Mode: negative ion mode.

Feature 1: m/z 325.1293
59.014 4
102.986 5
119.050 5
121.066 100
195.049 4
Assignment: The ion is C16H21O7-. Energy setting: 27.5.
Peak assignments: 119.050 C8H7O-; 121.066 C8H9O-

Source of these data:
Organism listed for the study: Selaginella moellendorffii
Mass spectrometer: Q Exactive
Dataset: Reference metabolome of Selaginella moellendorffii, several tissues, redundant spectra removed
